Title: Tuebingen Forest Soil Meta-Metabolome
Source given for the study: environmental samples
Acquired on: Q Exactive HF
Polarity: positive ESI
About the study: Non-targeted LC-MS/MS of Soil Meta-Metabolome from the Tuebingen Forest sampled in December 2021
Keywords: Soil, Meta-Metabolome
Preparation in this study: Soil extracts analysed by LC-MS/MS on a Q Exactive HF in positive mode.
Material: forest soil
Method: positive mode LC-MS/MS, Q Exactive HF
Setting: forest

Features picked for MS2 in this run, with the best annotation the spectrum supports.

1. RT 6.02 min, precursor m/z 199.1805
74.0970 100 C4H12N+ (C7H11NO lost)
100.0760 27 C5H10NO+ (C6H13N lost)
199.1803 22 C11H23N2O+ (precursor)
128.9511 8
174.1853 8
83.0858 7 C6H11+ (C5H12N2O lost)
125.0026 7
72.0449 5 C3H6NO+ (C8H17N lost)
57.0340 5 C3H5O+ (C8H18N2 lost)
106.9921 5
146.9612 5
C11H23N2O+; most likely C11H22N2O as [M+H]+. No structure assigned. Likely class: Organic carbonic acids and derivatives. (p = 0.96).
Possible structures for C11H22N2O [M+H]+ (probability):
45% 3-cyclohexyl-1,1-diethylurea, CCN(CC)C(=O)NC1CCCCC1
55% none of these

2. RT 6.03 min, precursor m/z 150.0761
132.0656 100 C5H10NO3+ (H2O lost)
128.0193 62
104.0709 42 C4H10NO2+ (CH2O2 lost)
56.0502 36 C3H6N+ (C2H6O4 lost)
57.0342 29 C3H5O+ (C2H7NO3 lost)
100.0247 29
122.0813 20 C4H12NO3+ (CO lost)
86.0605 19 C4H8NO+ (CH2O2 + H2O lost)
111.9685 19
146.0298 18
82.0143 17
86.9933 15
132.1022 15
118.0349 14
C5H12NO4+; most likely C5H11NO4 as [M+H]+. No structure assigned. (p = 0.94)

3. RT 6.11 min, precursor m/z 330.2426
253.1949 100 C19H25+ (C2H7NO2 lost)
330.2425 93 C21H32NO2+ (precursor)
271.2047 73
197.1329 47 C15H17+ (C6H15NO2 lost)
183.1170 36 C14H15+ (C7H17NO2 lost)
74.0971 36 C4H12N+
254.1986 29
60.0451 28 C2H6NO+
95.0857 26 C7H11+
109.1016 24 C8H13+
81.0702 22 C6H9+
133.1011 21
171.1164 21 C13H15+ (C8H17NO2 lost)
159.1165 20 C12H15+ (C9H17NO2 lost)
Ion formula C21H32NO2+; adduct and structure open. (p = 0.96)

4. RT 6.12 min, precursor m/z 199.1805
74.0970 100 C4H12N+ (C7H11NO lost)
100.0760 30 C5H10NO+ (C6H13N lost)
199.1804 21 C11H23N2O+ (precursor)
128.9507 9
72.0448 8 C3H6NO+ (C8H17N lost)
125.0027 7
83.0859 7 C6H11+ (C5H12N2O lost)
146.9609 7
57.0341 6 C3H5O+ (C8H18N2 lost)
75.1002 6
55.0548 4 C4H7+ (C7H16N2O lost)
152.0310 4
106.9919 4
C11H23N2O+; most likely C11H22N2O as [M+H]+. No structure assigned. Likely class: Organic carbonic acids and derivatives. (p = 0.97).
Possible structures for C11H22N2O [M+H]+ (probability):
45% 3-cyclohexyl-1,1-diethylurea, CCN(CC)C(=O)NC1CCCCC1
55% none of these

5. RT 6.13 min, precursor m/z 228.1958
95.0859 100 C7H11+ (C6H15NO2 lost)
109.1015 61 C8H13+ (C5H13NO2 lost)
81.0704 48 C6H9+ (C7H17NO2 lost)
212.0656 47
83.0860 38 C6H11+ (C7H15NO2 lost)
67.0549 35 C5H7+ (C8H19NO2 lost)
175.1480 27 C13H19+ (2 H2O + NH3 lost)
69.0705 27 C5H9+ (C8H17NO2 lost)
55.0550 26 C4H7+ (C9H19NO2 lost)
97.1014 24 C7H13+ (C6H13NO2 lost)
133.1013 16
218.1500 16
119.0855 15 C9H11+ (C4H15NO2 lost)
93.0701 14 C7H9+ (C6H17NO2 lost)
Ion formula C13H26NO2+; adduct and structure open. Likely class: Fatty Acyls. (p = 1.00)

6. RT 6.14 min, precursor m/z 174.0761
57.0342 100 C3H5O+ (C4H7NO3 lost)
148.0967 61
174.0762 58 C7H12NO4+ (precursor)
146.0813 49 C6H12NO3+ (CO lost)
132.0809 45
104.0709 38 C4H10NO2+ (C3H2O2 lost)
128.0706 26 C6H10NO2+ (CH2O2 lost)
86.0603 18 C4H8NO+ (C3H4O3 lost)
158.0811 17
56.0501 15 C3H6N+ (C4H6O4 lost)
132.0655 15 C5H10NO3+ (C2H2O lost)
118.0650 13
119.0855 13
133.1013 13
Ion formula C7H12NO4+; adduct and structure open. (p = 0.98)

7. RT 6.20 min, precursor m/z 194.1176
194.1175 100 C11H16NO2+ (precursor)
135.0441 95 C8H7O2+ (C3H9N lost)
58.0658 38 C3H8N+ (C8H8O2 lost)
109.9591 16
57.0706 15 C4H9+ (C7H7NO2 lost)
170.9730 13
136.0478 10
141.9705 9
135.1169 9
81.0703 9 C6H9+ (C5H7NO2 lost)
89.0600 8
95.0856 7 C7H11+ (C4H5NO2 lost)
109.1016 7 C8H13+ (C3H3NO2 lost)
131.9506 7
Ion formula C11H16NO2+; adduct and structure open. (p = 0.95)

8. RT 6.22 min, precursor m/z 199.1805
74.0970 100 C4H12N+ (C7H11NO lost)
100.0761 32 C5H10NO+ (C6H13N lost)
199.1803 25 C11H23N2O+ (precursor)
128.9513 10
57.0341 8 C3H5O+ (C8H18N2 lost)
125.0028 7
146.9610 7
83.0859 6 C6H11+ (C5H12N2O lost)
72.0448 5 C3H6NO+ (C8H17N lost)
194.9438 5
55.9350 4
152.0318 4
106.9918 4
C11H23N2O+; most likely C11H22N2O as [M+H]+. No structure assigned. Likely class: Organic carbonic acids and derivatives. (p = 0.97).
Possible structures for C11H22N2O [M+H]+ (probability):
45% 3-cyclohexyl-1,1-diethylurea, CCN(CC)C(=O)NC1CCCCC1
55% none of these

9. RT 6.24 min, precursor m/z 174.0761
57.0342 100 C3H5O+ (C4H7NO3 lost)
148.0967 63
174.0761 51 C7H12NO4+ (precursor)
146.0812 44 C6H12NO3+ (CO lost)
132.0808 38
104.0710 31 C4H10NO2+ (C3H2O2 lost)
128.0709 27 C6H10NO2+ (CH2O2 lost)
158.0809 20
56.0501 19 C3H6N+ (C4H6O4 lost)
132.0652 16 C5H10NO3+ (C2H2O lost)
118.0655 16
159.1032 14
151.9376 14
86.0607 14 C4H8NO+ (C3H4O3 lost)
Ion formula C7H12NO4+; adduct and structure open. (p = 0.98)

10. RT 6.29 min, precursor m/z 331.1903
257.1899 100 C18H25O+ (C2H2O3 lost)
285.1844 40 C19H25O2+ (CH2O2 lost)
74.0968 26
258.1921 24
331.1899 24 C20H27O4+ (precursor)
267.1743 23 C19H23O+ (CH2O2 + H2O lost)
107.0855 23 C8H11+
218.8919 16
313.1779 16
95.0860 15 C7H11+
121.1014 14
93.0700 14 C7H9+
197.1325 14 C15H17+ (C5H10O4 lost)
225.1271 14 C16H17O+ (C4H10O3 lost)
C20H27O4+; most likely C20H26O4 as [M+H]+. No structure assigned. (p = 0.82).
Possible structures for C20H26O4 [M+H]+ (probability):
8% Sarcostolide C, CC1=CC(=O)CC2=CC(OC2=O)C(C(C)C)CC(=O)C(C)=CCC1
8% CC(C)C1=CC2(O)CCC3C4(C)CCCC3(C(=O)OC4)C2=CC1=O
4% CC1C=C2C(=O)C3C(=O)OC4C(C(C)C)CC(=O)C(C)(C2CC1)C34
80% none of these

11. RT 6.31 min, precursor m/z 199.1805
74.0970 100 C4H12N+ (C7H11NO lost)
100.0761 29 C5H10NO+ (C6H13N lost)
199.1801 22 C11H23N2O+ (precursor)
128.9508 9
72.0449 9 C3H6NO+ (C8H17N lost)
125.0027 7
57.0341 7 C3H5O+ (C8H18N2 lost)
83.0859 7 C6H11+ (C5H12N2O lost)
106.9920 6
75.1003 4
C11H23N2O+; most likely C11H22N2O as [M+H]+. No structure assigned. Likely class: Organic carbonic acids and derivatives. (p = 0.97).
Possible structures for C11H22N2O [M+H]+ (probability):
45% 3-cyclohexyl-1,1-diethylurea, CCN(CC)C(=O)NC1CCCCC1
55% none of these

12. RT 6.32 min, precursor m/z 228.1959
95.0860 100 C7H11+ (C6H15NO2 lost)
109.1015 56 C8H13+ (C5H13NO2 lost)
83.0860 50 C6H11+ (C7H15NO2 lost)
81.0702 48 C6H9+ (C7H17NO2 lost)
67.0548 42 C5H7+ (C8H19NO2 lost)
175.1481 30 C13H19+ (2 H2O + NH3 lost)
55.0548 29 C4H7+ (C9H19NO2 lost)
69.0704 26 C5H9+ (C8H17NO2 lost)
133.1010 21
97.1015 20 C7H13+ (C6H13NO2 lost)
57.0705 15 C4H9+ (C9H17NO2 lost)
212.0660 15
119.0853 15 C9H11+ (C4H15NO2 lost)
147.1168 13 C11H15+ (C2H11NO2 lost)
Ion formula C13H26NO2+; adduct and structure open. (p = 1.00)

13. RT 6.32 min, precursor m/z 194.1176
194.1176 100 C11H16NO2+ (precursor)
135.0441 92 C8H7O2+ (C3H9N lost)
58.0658 30 C3H8N+ (C8H8O2 lost)
109.9590 17
141.9702 12
170.9736 12
136.0474 10
107.0494 8 C7H7O+ (C4H9NO lost)
57.0705 8 C4H9+ (C7H7NO2 lost)
135.1170 8
89.0599 7
131.9512 7
95.0861 6 C7H11+ (C4H5NO2 lost)
109.1011 6 C8H13+ (C3H3NO2 lost)
Ion formula C11H16NO2+; adduct and structure open. (p = 0.96)

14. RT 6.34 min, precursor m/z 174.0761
57.0341 100 C3H5O+ (C4H7NO3 lost)
148.0969 65
174.0760 46 C7H12NO4+ (precursor)
146.0813 46 C6H12NO3+ (CO lost)
132.0806 43
104.0709 41 C4H10NO2+ (C3H2O2 lost)
128.0707 23 C6H10NO2+ (CH2O2 lost)
158.0808 23
151.9378 15
56.0501 15 C3H6N+ (C4H6O4 lost)
159.1041 15
86.0607 15 C4H8NO+ (C3H4O3 lost)
132.0656 13 C5H10NO3+ (C2H2O lost)
131.0856 12
Ion formula C7H12NO4+; adduct and structure open. (p = 0.98)

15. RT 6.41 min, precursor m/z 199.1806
74.0970 100 C4H12N+ (C7H11NO lost)
100.0760 34 C5H10NO+ (C6H13N lost)
199.1803 26 C11H23N2O+ (precursor)
128.9509 8
83.0859 8 C6H11+ (C5H12N2O lost)
125.0029 8
57.0342 7 C3H5O+ (C8H18N2 lost)
72.0451 7 C3H6NO+ (C8H17N lost)
146.9614 6
106.9918 5
131.9745 4
C11H23N2O+; most likely C11H22N2O as [M+H]+. No structure assigned. Likely class: Organic carbonic acids and derivatives. (p = 0.97).
Possible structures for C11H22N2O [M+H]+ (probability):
45% 3-cyclohexyl-1,1-diethylurea, CCN(CC)C(=O)NC1CCCCC1
55% none of these

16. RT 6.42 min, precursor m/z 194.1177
194.1176 100 C11H16NO2+ (precursor)
135.0441 87 C8H7O2+ (C3H9N lost)
58.0659 32 C3H8N+ (C8H8O2 lost)
109.9589 13
141.9702 12
136.0475 9
89.0599 8
170.9731 8
95.0858 7 C7H11+ (C4H5NO2 lost)
81.0702 7 C6H9+ (C5H7NO2 lost)
135.1164 6
57.0704 6 C4H9+ (C7H7NO2 lost)
107.0854 5 C8H11+ (C3H5NO2 lost)
93.0703 5 C7H9+ (C4H7NO2 lost)
Ion formula C11H16NO2+; adduct and structure open. (p = 0.96)

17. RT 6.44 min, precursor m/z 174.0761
57.0342 100 C3H5O+ (C4H7NO3 lost)
148.0968 64
174.0764 48 C7H12NO4+ (precursor)
146.0811 44 C6H12NO3+ (CO lost)
132.0806 36
104.0709 31 C4H10NO2+ (C3H2O2 lost)
128.0708 27 C6H10NO2+ (CH2O2 lost)
158.0817 22
119.0858 17
56.0502 17 C3H6N+ (C4H6O4 lost)
151.9373 16
132.0652 14 C5H10NO3+ (C2H2O lost)
118.0651 12
125.0023 11
Ion formula C7H12NO4+; adduct and structure open. (p = 0.98)

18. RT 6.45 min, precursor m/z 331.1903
165.0909 100 C10H13O2+ (C10H14O2 lost)
286.1906 34
178.0983 32 C11H14O2+•
107.0859 25 C8H11+
331.1898 22 C20H27O4+ (precursor)
121.1011 22
229.1217 21 C15H17O2+ (C5H10O2 lost)
74.0968 20
269.1891 20
285.1835 20
166.0959 18
218.2215 17
191.1062 17 C12H15O2+ (C8H12O2 lost)
163.0754 16 C10H11O2+ (C10H16O2 lost)
Ion formula C20H27O4+; adduct and structure open. (p = 1.00)

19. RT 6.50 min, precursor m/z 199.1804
74.0970 100 C4H12N+ (C7H11NO lost)
100.0760 27 C5H10NO+ (C6H13N lost)
199.1807 20 C11H23N2O+ (precursor)
125.0023 8
72.0447 7 C3H6NO+ (C8H17N lost)
83.0858 6 C6H11+ (C5H12N2O lost)
57.0340 6 C3H5O+ (C8H18N2 lost)
128.9506 5
75.0999 5
106.9920 4
C11H23N2O+; most likely C11H22N2O as [M+H]+. No structure assigned. Likely class: Organic carbonic acids and derivatives. (p = 0.97).
Possible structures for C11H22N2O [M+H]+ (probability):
45% 3-cyclohexyl-1,1-diethylurea, CCN(CC)C(=O)NC1CCCCC1
55% none of these

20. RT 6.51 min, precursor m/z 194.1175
194.1175 100 C11H16NO2+ (precursor)
135.0441 94 C8H7O2+ (C3H9N lost)
58.0658 32 C3H8N+ (C8H8O2 lost)
109.9585 12
141.9704 11
81.0701 11 C6H9+ (C5H7NO2 lost)
89.0599 10
170.9725 10
107.0854 9 C8H11+ (C3H5NO2 lost)
93.0700 9 C7H9+ (C4H7NO2 lost)
136.0473 8
113.9638 8
95.0858 7 C7H11+ (C4H5NO2 lost)
109.1013 7 C8H13+ (C3H3NO2 lost)
Ion formula C11H16NO2+; adduct and structure open. (p = 0.96)

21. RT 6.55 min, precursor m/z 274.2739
274.2741 100 C16H36NO2+ (precursor)
88.0759 14
121.1010 11
106.0860 10
95.0858 9 C7H11+ (C9H25NO2 lost)
57.0704 8 C4H9+
102.0913 6
107.0495 6
109.1012 5 C8H13+ (C8H23NO2 lost)
81.0702 5 C6H9+ (C10H27NO2 lost)
70.0657 5
145.1012 5
71.0860 5 C5H11+
133.1003 4
Ion formula C16H36NO2+; adduct and structure open. (p = 1.00)

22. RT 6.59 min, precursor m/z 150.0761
132.0656 100 C5H10NO3+ (H2O lost)
128.0194 77
104.0709 46 C4H10NO2+ (CH2O2 lost)
57.0342 36 C3H5O+ (C2H7NO3 lost)
100.0247 36
56.0502 33 C3H6N+ (C2H6O4 lost)
122.0815 25 C4H12NO3+ (CO lost)
146.0299 21
82.0143 19
86.0606 19 C4H8NO+ (CH2O2 + H2O lost)
111.9685 18
105.0038 17
86.9934 16
132.1019 16
C5H12NO4+; most likely C5H11NO4 as [M+H]+. No structure assigned. (p = 0.93)

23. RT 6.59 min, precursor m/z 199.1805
74.0970 100 C4H12N+ (C7H11NO lost)
100.0760 30 C5H10NO+ (C6H13N lost)
199.1805 20 C11H23N2O+ (precursor)
128.9510 9
83.0860 9 C6H11+ (C5H12N2O lost)
72.0449 8 C3H6NO+ (C8H17N lost)
125.0025 6
57.0341 6 C3H5O+ (C8H18N2 lost)
145.1007 6
75.1002 4
C11H23N2O+; most likely C11H22N2O as [M+H]+. No structure assigned. Likely class: Organic carbonic acids and derivatives. (p = 0.97).
Possible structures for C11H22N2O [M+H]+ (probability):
45% 3-cyclohexyl-1,1-diethylurea, CCN(CC)C(=O)NC1CCCCC1
55% none of these

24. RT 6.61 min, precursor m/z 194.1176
194.1175 100 C11H16NO2+ (precursor)
135.0441 96 C8H7O2+ (C3H9N lost)
58.0658 30 C3H8N+ (C8H8O2 lost)
177.1633 19
121.1014 15
109.9588 14
107.0854 14 C8H11+ (C3H5NO2 lost)
135.1167 11
89.0598 11
95.0856 11 C7H11+ (C4H5NO2 lost)
170.9734 11
81.0702 10 C6H9+ (C5H7NO2 lost)
93.0699 9 C7H9+ (C4H7NO2 lost)
141.9704 9
Ion formula C11H16NO2+; adduct and structure open. (p = 0.99).
Possible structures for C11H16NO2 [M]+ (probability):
21% (4-carboxyphenyl)methyl-trimethylazanium, C[N+](C)(C)Cc1ccc(C(=O)O)cc1
79% none of these

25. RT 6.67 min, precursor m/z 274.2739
274.2738 100 C16H36NO2+ (precursor)
88.0761 15
106.0863 10
57.0704 7 C4H9+
256.2630 7 C16H34NO+ (H2O lost)
95.0857 7 C7H11+ (C9H25NO2 lost)
121.1013 7
229.1966 5
119.0856 5
70.0655 5
173.1329 4
93.0700 4 C7H9+ (C9H27NO2 lost)
81.0697 4 C6H9+ (C10H27NO2 lost)
109.1010 4 C8H13+ (C8H23NO2 lost)
Ion formula C16H36NO2+; adduct and structure open. (p = 1.00)

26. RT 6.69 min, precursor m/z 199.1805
74.0970 100 C4H12N+ (C7H11NO lost)
100.0760 32 C5H10NO+ (C6H13N lost)
199.1801 23 C11H23N2O+ (precursor)
128.9509 8
83.0860 7 C6H11+ (C5H12N2O lost)
72.0450 6 C3H6NO+ (C8H17N lost)
57.0342 5 C3H5O+ (C8H18N2 lost)
125.0028 5
106.9921 5
75.1003 5
146.9617 5
C11H23N2O+; most likely C11H22N2O as [M+H]+. No structure assigned. Likely class: Organic carbonic acids and derivatives. (p = 0.96).
Possible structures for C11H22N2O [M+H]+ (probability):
45% 3-cyclohexyl-1,1-diethylurea, CCN(CC)C(=O)NC1CCCCC1
55% none of these

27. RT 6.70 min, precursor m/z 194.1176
194.1174 100 C11H16NO2+ (precursor)
135.0440 97 C8H7O2+ (C3H9N lost)
58.0658 32 C3H8N+ (C8H8O2 lost)
109.9589 16
95.0861 14 C7H11+ (C4H5NO2 lost)
109.1012 12 C8H13+ (C3H3NO2 lost)
141.9703 12
81.0704 10 C6H9+ (C5H7NO2 lost)
135.1167 9
99.0809 8 C6H11O+ (C5H5NO lost)
107.0856 8 C8H11+ (C3H5NO2 lost)
89.0601 7
170.9733 7
69.0704 7 C5H9+ (C6H7NO2 lost)
Ion formula C11H16NO2+; adduct and structure open. (p = 0.99).
Possible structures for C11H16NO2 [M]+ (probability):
21% (4-carboxyphenyl)methyl-trimethylazanium, C[N+](C)(C)Cc1ccc(C(=O)O)cc1
79% none of these

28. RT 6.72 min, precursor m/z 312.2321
253.1949 100 C19H25+ (C2H5NO lost)
312.2316 58 C21H30NO+ (precursor)
95.0859 57 C7H11+
119.0857 52 C9H11+ (C12H19NO lost)
183.1167 36 C14H15+ (C7H15NO lost)
197.1325 28 C15H17+ (C6H13NO lost)
254.1974 23
74.0971 19 C4H12N+
159.1171 19 C12H15+ (C9H15NO lost)
171.1162 18 C13H15+ (C8H15NO lost)
157.1016 15 C12H13+ (C9H17NO lost)
109.1013 15 C8H13+
145.1014 14 C11H13+ (C10H17NO lost)
93.0701 13 C7H9+
Ion formula C21H30NO+; adduct and structure open. (p = 0.94)

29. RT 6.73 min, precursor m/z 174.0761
57.0341 100 C3H5O+ (C4H7NO3 lost)
148.0967 58
174.0759 52 C7H12NO4+ (precursor)
146.0811 43 C6H12NO3+ (CO lost)
132.0807 33
104.0710 30 C4H10NO2+ (C3H2O2 lost)
128.0707 23 C6H10NO2+ (CH2O2 lost)
149.0233 23
158.0809 21
151.9372 16
86.0606 15 C4H8NO+ (C3H4O3 lost)
145.0884 13
132.0654 13 C5H10NO3+ (C2H2O lost)
56.0500 12 C3H6N+ (C4H6O4 lost)
Ion formula C7H12NO4+; adduct and structure open. (p = 0.98)

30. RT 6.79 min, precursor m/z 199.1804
74.0970 100 C4H12N+ (C7H11NO lost)
100.0761 29 C5H10NO+ (C6H13N lost)
199.1801 24 C11H23N2O+ (precursor)
125.0024 9
83.0858 9 C6H11+ (C5H12N2O lost)
128.9510 8
72.0449 7 C3H6NO+ (C8H17N lost)
145.1013 6
119.0858 6
106.9921 6
57.0341 5 C3H5O+ (C8H18N2 lost)
75.1003 5
146.9611 5
109.1014 5 C8H13+ (C3H10N2O lost)
C11H23N2O+; most likely C11H22N2O as [M+H]+. No structure assigned. Likely class: Organic carbonic acids and derivatives. (p = 0.96).
Possible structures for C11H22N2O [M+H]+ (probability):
45% 3-cyclohexyl-1,1-diethylurea, CCN(CC)C(=O)NC1CCCCC1
55% none of these
